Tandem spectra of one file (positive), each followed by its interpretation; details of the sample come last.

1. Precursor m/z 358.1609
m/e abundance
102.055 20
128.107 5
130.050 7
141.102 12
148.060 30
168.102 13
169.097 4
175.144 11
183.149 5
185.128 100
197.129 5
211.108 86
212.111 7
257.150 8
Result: Tentative composition C15H24N3O7+. Retention 1.6 min.
Annotated peaks: 102.055 = C4H8NO2+ | 128.107 = C7H14NO+ | 130.050 = C5H8NO3+ | 141.102 = C7H13N2O+ | 148.060 = C5H10NO4+ | 168.102 = C9H14NO2+ | 169.097 = C8H13N2O2+ | 175.144 = C8H19N2O2+ | 183.149 = C10H19N2O+ | 185.128 = C9H17N2O2+ | 197.129 = C10H17N2O2+ | 211.108 = C10H15N2O3+ | 257.150 = C12H21N2O4+

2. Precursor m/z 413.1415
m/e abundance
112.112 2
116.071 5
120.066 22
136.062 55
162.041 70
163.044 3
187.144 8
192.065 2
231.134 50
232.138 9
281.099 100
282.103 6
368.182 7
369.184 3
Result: Tentative: N6-Threonylcarbamoyladenosine (C15H20N6O8, [M+H]+), C(NC(=O)Nc1ncnc2c1ncn2C1OC(CO)C(O)C1O)(C(=O)O)C(C)O, or a close isomer. Compound class: Purine nucleosides. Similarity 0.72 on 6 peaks. Retention 1.8 min.
Annotated peaks: 120.066 = C4H10NO3+ | 136.062 = C5H6N5+ | 162.041 = C6H4N5O+ | 281.099 = C10H13N6O4+

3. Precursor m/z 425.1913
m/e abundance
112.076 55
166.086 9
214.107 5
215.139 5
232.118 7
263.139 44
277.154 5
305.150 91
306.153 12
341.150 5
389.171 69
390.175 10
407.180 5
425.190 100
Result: C20H29N2O8+; most likely C20H28N2O8 as [M+H]+. No structure assigned. Class: Carboxylic acids and derivatives. Retention 1.9 min.
Annotated peaks: 112.076 = C6H10NO+ | 166.086 = C9H12NO2+ | 214.107 = C10H16NO4+ | 215.139 = C10H19N2O3+ | 232.118 = C10H18NO5+ | 263.139 = C14H19N2O3+ | 277.154 = C15H21N2O3+ | 305.150 = C16H21N2O4+ | 341.150 = C19H21N2O4+ | 389.171 = C20H25N2O6+ | 425.190 = precursor

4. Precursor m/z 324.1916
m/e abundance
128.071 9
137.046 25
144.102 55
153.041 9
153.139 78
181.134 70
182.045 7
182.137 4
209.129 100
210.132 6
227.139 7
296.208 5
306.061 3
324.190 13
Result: C16H26N3O4+; most likely C16H25N3O4 as [M+H]+. No structure assigned. Class: Carboxylic acids and derivatives. Retention 1.9 min.
Annotated peaks: 128.071 = C6H10NO2+ | 144.102 = C7H14NO2+ | 153.139 = C9H17N2+ | 181.134 = C10H17N2O+ | 182.045 = C8H8NO4+ | 209.129 = C11H17N2O2+ | 227.139 = C11H19N2O3+ | 324.190 = precursor

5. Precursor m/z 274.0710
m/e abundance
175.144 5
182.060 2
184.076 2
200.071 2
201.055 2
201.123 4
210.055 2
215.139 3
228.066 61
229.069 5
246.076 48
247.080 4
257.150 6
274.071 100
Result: C14H12NO5+; most likely C14H11NO5 as [M+H]+. No structure assigned. Retention 2.0 min.
Annotated peaks: 228.066 = C13H10NO3+ | 246.076 = C13H12NO4+ | 274.071 = precursor

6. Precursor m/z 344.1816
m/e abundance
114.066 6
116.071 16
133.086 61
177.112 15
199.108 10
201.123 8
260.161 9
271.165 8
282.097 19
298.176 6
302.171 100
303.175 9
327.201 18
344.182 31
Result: C15H26N3O6+; most likely C15H25N3O6 as [M+H]+. No structure assigned. Retention 2.0 min.
Annotated peaks: 114.066 = C4H8N3O+ | 116.071 = C5H10NO2+ | 133.086 = C6H13O3+ | 177.112 = C8H17O4+ | 199.108 = C9H15N2O3+ | 201.123 = C9H17N2O3+ | 260.161 = C11H22N3O4+ | 271.165 = C13H23N2O4+ | 298.176 = C14H24N3O4+ | 302.171 = C13H24N3O5+ | 344.182 = precursor

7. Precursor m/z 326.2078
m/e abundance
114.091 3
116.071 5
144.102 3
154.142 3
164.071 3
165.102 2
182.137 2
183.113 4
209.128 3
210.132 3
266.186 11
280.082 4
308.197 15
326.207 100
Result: C16H28N3O4+; most likely C16H27N3O4 as [M+H]+. No structure assigned. Retention 2.0 min.
Candidates for C16H27N3O4 [M+H]+, with the chance of each: CC(C)CC1C(=O)N2CCCC2C2(O)OC(N)(C(C)C)C(=O)N12 (10%) | not listed (90%)
Annotated peaks: 114.091 = C6H12NO+ | 116.071 = C5H10NO2+ | 144.102 = C7H14NO2+ | 164.071 = C9H10NO2+ | 165.102 = C9H13N2O+ | 183.113 = C9H15N2O2+ | 209.128 = C11H17N2O2+ | 266.186 = C14H24N3O2+ | 308.197 = C16H26N3O3+ | 326.207 = precursor

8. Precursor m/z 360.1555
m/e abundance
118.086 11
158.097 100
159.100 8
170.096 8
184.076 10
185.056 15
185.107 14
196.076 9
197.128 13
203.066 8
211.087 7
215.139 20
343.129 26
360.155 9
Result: C18H22N3O5+; most likely C18H21N3O5 as [M+H]+. No structure assigned. Retention 2.0 min.
Candidates for C18H21N3O5 [M+H]+, with the chance of each: CC1NC(C(=O)NC(CCC(=O)O)C(=O)O)Cc2c1[nH]c1ccccc21 (in silico) (14%) | not listed (86%)
Annotated peaks: 118.086 = C5H12NO2+ | 158.097 = C11H12N+ | 170.096 = C12H12N+ | 184.076 = C12H10NO+ | 185.056 = C7H9N2O4+ | 185.107 = C12H13N2+ | 196.076 = C13H10NO+ | 197.128 = C10H17N2O2+ | 203.066 = C7H11N2O5+ | 211.087 = C13H11N2O+ | 343.129 = C18H19N2O5+ | 360.155 = precursor

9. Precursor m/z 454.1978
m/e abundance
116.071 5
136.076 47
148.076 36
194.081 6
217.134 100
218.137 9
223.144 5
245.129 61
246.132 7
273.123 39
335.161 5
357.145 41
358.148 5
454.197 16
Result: C24H28N3O6+; most likely C24H27N3O6 as [M+H]+. No structure assigned. Class: Carboxylic acids and derivatives. Retention 2.1 min.
Annotated peaks: 116.071 = C5H10NO2+ | 136.076 = C8H10NO+ | 148.076 = C9H10NO+ | 194.081 = C10H12NO3+ | 217.134 = C13H17N2O+ | 223.144 = C12H19N2O2+ | 245.129 = C14H17N2O2+ | 273.123 = C15H17N2O3+ | 335.161 = C17H23N2O5+ | 357.145 = C19H21N2O5+ | 454.197 = precursor

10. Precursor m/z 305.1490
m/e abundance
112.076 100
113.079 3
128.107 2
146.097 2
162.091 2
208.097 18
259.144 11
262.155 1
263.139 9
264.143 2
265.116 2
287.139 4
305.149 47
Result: C16H21N2O4+; most likely C16H20N2O4 as [M+H]+. No structure assigned. Class: Carboxylic acids and derivatives. Retention 2.1 min.
Candidates for C16H20N2O4 [M+H]+, with the chance of each: CC(=O)N1CCCC1C(=O)NC(Cc1ccccc1)C(=O)O (23%) | CC(=O)NC(Cc1ccccc1)C(=O)N1CCCC1C(=O)O (4%) | not listed (73%)
Annotated peaks: 112.076 = C6H10NO+ | 208.097 = C11H14NO3+ | 259.144 = C15H19N2O2+ | 263.139 = C14H19N2O3+ | 287.139 = C16H19N2O3+ | 305.149 = precursor

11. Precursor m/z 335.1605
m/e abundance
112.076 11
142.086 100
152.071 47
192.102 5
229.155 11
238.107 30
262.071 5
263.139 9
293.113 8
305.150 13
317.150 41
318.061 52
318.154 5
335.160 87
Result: C17H23N2O5+; most likely C17H22N2O5 as [M+H]+. No structure assigned. Class: Carboxylic acids and derivatives. Retention 2.1 min.
Annotated peaks: 112.076 = C6H10NO+ | 142.086 = C7H12NO2+ | 152.071 = C8H10NO2+ | 192.102 = C11H14NO2+ | 238.107 = C12H16NO4+ | 262.071 = C13H12NO5+ | 263.139 = C14H19N2O3+ | 293.113 = C14H17N2O5+ | 305.150 = C16H21N2O4+ | 317.150 = C17H21N2O4+ | 335.160 = precursor

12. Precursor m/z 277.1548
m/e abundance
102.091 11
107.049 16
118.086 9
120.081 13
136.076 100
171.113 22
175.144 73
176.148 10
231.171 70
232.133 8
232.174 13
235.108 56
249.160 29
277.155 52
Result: C15H21N2O3+; most likely C15H20N2O3 as [M+H]+. No structure assigned. Class: Carboxylic acids and derivatives. Retention 2.3 min.
Annotated peaks: 102.091 = C5H12NO+ | 107.049 = C7H7O+ | 118.086 = C5H12NO2+ | 120.081 = C8H10N+ | 136.076 = C8H10NO+ | 171.113 = C8H15N2O2+ | 232.133 = C14H18NO2+ | 235.108 = C12H15N2O3+ | 249.160 = C14H21N2O2+ | 277.155 = precursor

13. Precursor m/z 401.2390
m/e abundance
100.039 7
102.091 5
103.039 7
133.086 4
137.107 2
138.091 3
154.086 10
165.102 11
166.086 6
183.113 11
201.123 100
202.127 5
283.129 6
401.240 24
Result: Formula C18H32N4O6, ion [M+H]+. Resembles Bisucaberin (C1CCCCN(O)C(=O)CCC(=O)NCCCCCN(O)C(=O)CCC(=O)N1) but not peak for peak; possibly an isomer. Belongs to Phenylpropanoids and polyketides / Macrolactams. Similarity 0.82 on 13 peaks. Retention 2.3 min.
Annotated peaks: 100.039 = C4H6NO2+ | 137.107 = C8H13N2+ | 138.091 = C8H12NO+ | 154.086 = C8H12NO2+ | 165.102 = C9H13N2O+ | 166.086 = C9H12NO2+ | 183.113 = C9H15N2O2+ | 201.123 = C9H17N2O3+ | 283.129 = C13H19N2O5+ | 401.240 = precursor

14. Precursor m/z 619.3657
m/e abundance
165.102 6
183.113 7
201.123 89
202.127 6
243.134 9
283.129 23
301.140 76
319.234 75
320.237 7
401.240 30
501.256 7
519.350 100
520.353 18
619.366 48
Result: [M+H]+ of C27H50N6O10. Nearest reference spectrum Desferrioxamine G1, C(CCN)CCN(O)C(=O)CCC(=O)NCCCCCN(O)C(=O)CCC(=O)NCCCCCN(O)C(=O)CCC(=O)O; the fit is partial, so an isomer is as likely. (Fatty Acyls). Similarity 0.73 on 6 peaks. Retention 2.3 min.
Annotated peaks: 201.123 = C9H17N2O3+ | 301.140 = C13H21N2O6+ | 319.234 = C14H31N4O4+ | 519.350 = C23H47N6O7+ | 619.366 = precursor

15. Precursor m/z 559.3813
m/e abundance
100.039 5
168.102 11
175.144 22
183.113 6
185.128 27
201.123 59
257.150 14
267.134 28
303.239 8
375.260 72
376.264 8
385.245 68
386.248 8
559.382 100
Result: C26H51N6O7+; most likely C26H50N6O7 as [M+H]+. No structure assigned. Retention 2.4 min.
Annotated peaks: 100.039 = C4H6NO2+ | 168.102 = C9H14NO2+ | 175.144 = C8H19N2O2+ | 183.113 = C9H15N2O2+ | 185.128 = C9H17N2O2+ | 201.123 = C9H17N2O3+ | 257.150 = C12H21N2O4+ | 267.134 = C13H19N2O4+ | 303.239 = C14H31N4O3+ | 375.260 = C17H35N4O5+ | 385.245 = C18H33N4O5+ | 559.382 = precursor

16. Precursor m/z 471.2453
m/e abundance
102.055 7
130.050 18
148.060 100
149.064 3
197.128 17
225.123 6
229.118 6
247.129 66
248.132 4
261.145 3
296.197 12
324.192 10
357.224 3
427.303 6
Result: C21H35N4O8+; most likely C21H34N4O8 as [M+H]+. No structure assigned. Class: Polypeptides. Retention 2.4 min.
Annotated peaks: 102.055 = C4H8NO2+ | 130.050 = C5H8NO3+ | 148.060 = C5H10NO4+ | 197.128 = C10H17N2O2+ | 225.123 = C11H17N2O3+ | 229.118 = C10H17N2O4+ | 247.129 = C10H19N2O5+ | 296.197 = C15H26N3O3+ | 324.192 = C16H26N3O4+

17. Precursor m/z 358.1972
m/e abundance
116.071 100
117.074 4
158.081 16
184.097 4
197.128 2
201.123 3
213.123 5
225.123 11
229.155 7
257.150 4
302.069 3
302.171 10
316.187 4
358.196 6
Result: C16H28N3O6+; most likely C16H27N3O6 as [M+H]+. No structure assigned. Class: Carboxylic acids and derivatives. Retention 2.4 min.
Annotated peaks: 116.071 = C5H10NO2+ | 158.081 = C7H12NO3+ | 184.097 = C9H14NO3+ | 213.123 = C10H17N2O3+ | 225.123 = C11H17N2O3+ | 229.155 = C11H21N2O3+ | 257.150 = C12H21N2O4+ | 302.171 = C13H24N3O5+ | 358.196 = precursor

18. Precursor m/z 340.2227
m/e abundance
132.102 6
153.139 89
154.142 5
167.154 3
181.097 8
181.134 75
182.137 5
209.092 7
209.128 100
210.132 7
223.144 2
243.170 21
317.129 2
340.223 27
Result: C17H30N3O4+; most likely C17H29N3O4 as [M+H]+. No structure assigned. Retention 2.5 min.
Annotated peaks: 132.102 = C6H14NO2+ | 153.139 = C9H17N2+ | 181.097 = C9H13N2O2+ | 181.134 = C10H17N2O+ | 209.092 = C10H13N2O3+ | 209.128 = C11H17N2O2+ | 243.170 = C12H23N2O3+ | 340.223 = precursor

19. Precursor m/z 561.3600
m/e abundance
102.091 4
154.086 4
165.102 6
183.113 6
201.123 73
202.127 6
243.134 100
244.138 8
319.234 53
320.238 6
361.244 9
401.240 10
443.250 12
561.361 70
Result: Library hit: deferoxamine; C25H48N6O8; [M+H]+; C(CN)CCCN(O)C(=O)CCC(=O)NCCCCCN(O)C(=O)CCC(=O)NCCCCCN(O)C(C)=O. Class: Organic acids and derivatives / Carboxylic acids and derivatives. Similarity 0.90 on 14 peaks. Retention 2.5 min.
Annotated peaks: 102.091 = C5H12NO+ | 154.086 = C8H12NO2+ | 165.102 = C9H13N2O+ | 183.113 = C9H15N2O2+ | 201.123 = C9H17N2O3+ | 243.134 = C11H19N2O4+ (*C(=O)CCC(=O)NCCCCCN(O)C(C)=O) | 319.234 = C14H31N4O4+ (*N(O)CCCCCNC(=O)CCC(=O)N(O)CCCCCN) | 361.244 = C16H33N4O5+ | 401.240 = C18H33N4O6+ | 443.250 = C20H35N4O7+ | 561.361 = precursor

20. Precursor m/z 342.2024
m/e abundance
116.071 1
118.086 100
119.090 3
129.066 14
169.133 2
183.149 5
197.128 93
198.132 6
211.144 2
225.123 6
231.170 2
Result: Tentative composition C16H28N3O5+. Retention 2.7 min.
Annotated peaks: 118.086 = C5H12NO2+ | 129.066 = C5H9N2O2+ | 183.149 = C10H19N2O+ | 197.128 = C10H17N2O2+ | 225.123 = C11H17N2O3+

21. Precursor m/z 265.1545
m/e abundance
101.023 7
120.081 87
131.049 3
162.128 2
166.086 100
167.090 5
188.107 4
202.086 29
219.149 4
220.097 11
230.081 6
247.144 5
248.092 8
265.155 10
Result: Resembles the [M+H]+ spectrum of Glycyl-L-phenylalanine (NCC(=O)NC(Cc1ccccc1)C(=O)O, m/z 223.1077); the precursor differs by +C3H6. That gives C14H20N2O3 ([M+H]+). The scaffold is a hypothesis. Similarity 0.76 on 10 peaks. Retention 2.7 min.
Annotated peaks: 120.081 = C8H10N+ | 131.049 = C9H7O+ | 162.128 = C11H16N+ | 166.086 = C9H12NO2+ | 188.107 = C12H14NO+ | 219.149 = C13H19N2O+ | 220.097 = C12H14NO3+ | 247.144 = C14H19N2O2+ | 265.155 = precursor

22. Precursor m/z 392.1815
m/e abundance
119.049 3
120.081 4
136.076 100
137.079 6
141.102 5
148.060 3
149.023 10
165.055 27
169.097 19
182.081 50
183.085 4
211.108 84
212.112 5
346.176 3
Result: C19H26N3O6+; most likely C19H25N3O6 as [M+H]+. No structure assigned. Retention 2.8 min.
Annotated peaks: 136.076 = C8H10NO+ | 141.102 = C7H13N2O+ | 149.023 = C8H5O3+ | 165.055 = C9H9O3+ | 169.097 = C8H13N2O2+ | 182.081 = C9H12NO3+ | 211.108 = C10H15N2O3+

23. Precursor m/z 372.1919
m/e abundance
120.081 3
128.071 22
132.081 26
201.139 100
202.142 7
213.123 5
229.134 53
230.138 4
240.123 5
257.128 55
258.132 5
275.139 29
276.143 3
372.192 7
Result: C20H26N3O4+; most likely C20H25N3O4 as [M+H]+. No structure assigned. Class: Carboxylic acids and derivatives. Retention 2.9 min.
Annotated peaks: 128.071 = C6H10NO2+ | 132.081 = C9H10N+ | 201.139 = C13H17N2+ | 213.123 = C10H17N2O3+ | 229.134 = C14H17N2O+ | 240.123 = C12H18NO4+ | 257.128 = C15H17N2O2+ | 275.139 = C15H19N2O3+ | 372.192 = precursor

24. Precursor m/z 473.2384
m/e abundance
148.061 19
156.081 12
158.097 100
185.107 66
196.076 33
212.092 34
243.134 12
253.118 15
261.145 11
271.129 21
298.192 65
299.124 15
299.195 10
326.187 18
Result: C24H33N4O6+; most likely C24H32N4O6 as [M+H]+. No structure assigned. Retention 2.9 min.
Annotated peaks: 148.061 = C5H10NO4+ | 156.081 = C11H10N+ | 158.097 = C11H12N+ | 185.107 = C12H13N2+ | 196.076 = C13H10NO+ | 212.092 = C10H14NO4+ | 243.134 = C11H19N2O4+ | 253.118 = C12H17N2O4+ | 261.145 = C11H21N2O5+ | 271.129 = C12H19N2O5+ | 298.192 = C18H24N3O+ | 299.124 = C13H19N2O6+ | 326.187 = C19H24N3O2+

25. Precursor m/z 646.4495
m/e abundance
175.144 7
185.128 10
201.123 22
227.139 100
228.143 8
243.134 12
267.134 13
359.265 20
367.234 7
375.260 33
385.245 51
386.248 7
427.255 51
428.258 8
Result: Not annotated. Retention 2.9 min.

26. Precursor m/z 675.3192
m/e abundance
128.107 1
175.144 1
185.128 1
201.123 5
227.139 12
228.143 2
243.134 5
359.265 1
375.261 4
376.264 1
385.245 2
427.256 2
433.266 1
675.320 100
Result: Not annotated. Retention 3.0 min.

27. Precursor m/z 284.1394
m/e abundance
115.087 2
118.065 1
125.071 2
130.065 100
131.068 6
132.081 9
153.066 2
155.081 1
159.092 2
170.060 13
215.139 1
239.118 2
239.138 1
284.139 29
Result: [M+H]+ of cyclo(L-Trp-L-Pro) (C16H17N3O2); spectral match. O=C1NC(Cc2c[nH]c3ccccc23)C(=O)N2CCCC12. Belongs to Organic acids and derivatives > Carboxylic acids and derivatives. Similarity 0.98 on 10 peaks. Retention 3.0 min.
Annotated peaks: 115.087 = C5H11N2O+ | 118.065 = C8H8N+ (*c1c[nH]c2ccccc12) | 125.071 = C6H9N2O+ | 130.065 = C9H8N+ indolylmethyl (quinolinium) | 132.081 = C9H10N+ (*Cc1c[nH]c2ccccc12) | 153.066 = C7H9N2O2+ (*C1NC(=O)C2CCCN2C1=O) | 155.081 = C7H11N2O2+ (*C1NC(=O)C2CCCN2C1=O) | 159.092 = C10H11N2+ tryptophan immonium | 170.060 = C11H8NO+ | 239.118 = C15H15N2O+ | 284.139 = precursor

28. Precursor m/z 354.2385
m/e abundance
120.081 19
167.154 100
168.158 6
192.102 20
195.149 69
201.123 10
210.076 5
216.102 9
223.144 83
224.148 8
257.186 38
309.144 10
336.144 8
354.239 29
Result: C18H32N3O4+; most likely C18H31N3O4 as [M+H]+. No structure assigned. Class: Carboxylic acids and derivatives. Retention 3.1 min.
Annotated peaks: 120.081 = C8H10N+ | 167.154 = C10H19N2+ | 192.102 = C11H14NO2+ | 195.149 = C11H19N2O+ | 201.123 = C9H17N2O3+ | 210.076 = C10H12NO4+ | 223.144 = C12H19N2O2+ | 257.186 = C13H25N2O3+ | 354.239 = precursor

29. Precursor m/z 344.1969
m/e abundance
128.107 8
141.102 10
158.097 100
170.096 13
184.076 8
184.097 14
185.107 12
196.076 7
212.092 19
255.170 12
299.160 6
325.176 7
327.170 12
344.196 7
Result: C19H26N3O3+; most likely C19H25N3O3 as [M+H]+. No structure assigned. Retention 3.2 min.
Annotated peaks: 128.107 = C7H14NO+ | 141.102 = C7H13N2O+ | 158.097 = C11H12N+ | 170.096 = C12H12N+ | 184.076 = C12H10NO+ | 184.097 = C9H14NO3+ | 185.107 = C12H13N2+ | 196.076 = C13H10NO+ | 255.170 = C13H23N2O3+ | 327.170 = C19H23N2O3+ | 344.196 = precursor

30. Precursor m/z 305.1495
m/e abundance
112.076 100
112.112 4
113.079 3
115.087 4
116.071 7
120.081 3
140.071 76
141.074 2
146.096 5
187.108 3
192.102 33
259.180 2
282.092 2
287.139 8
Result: C16H21N2O4+; most likely C16H20N2O4 as [M+H]+. No structure assigned. Class: Carboxylic acids and derivatives. Retention 3.2 min.
Candidates for C16H20N2O4 [M+H]+, with the chance of each: CC(=O)N1CCCC1C(=O)NC(Cc1ccccc1)C(=O)O (28%) | CC(=O)NC(Cc1ccccc1)C(=O)N1CCCC1C(=O)O (6%) | not listed (66%)
Annotated peaks: 112.076 = C6H10NO+ | 112.112 = C7H14N+ | 116.071 = C5H10NO2+ | 140.071 = C7H10NO2+ | 146.096 = C10H12N+ | 192.102 = C11H14NO2+ | 287.139 = C16H19N2O3+

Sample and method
Species: Mucilaginibacter sp. YR332
Mass spectrometer: Q Exactive
Preparation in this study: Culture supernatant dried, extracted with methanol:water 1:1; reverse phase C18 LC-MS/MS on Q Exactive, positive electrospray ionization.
Extract: methanol-water (1:1)
Medium: R2A
Material: culture supernatant
Method: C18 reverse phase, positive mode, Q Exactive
Strain: Mucilaginibacter sp. YR332
Project: Populus trees 153 microbial isolates
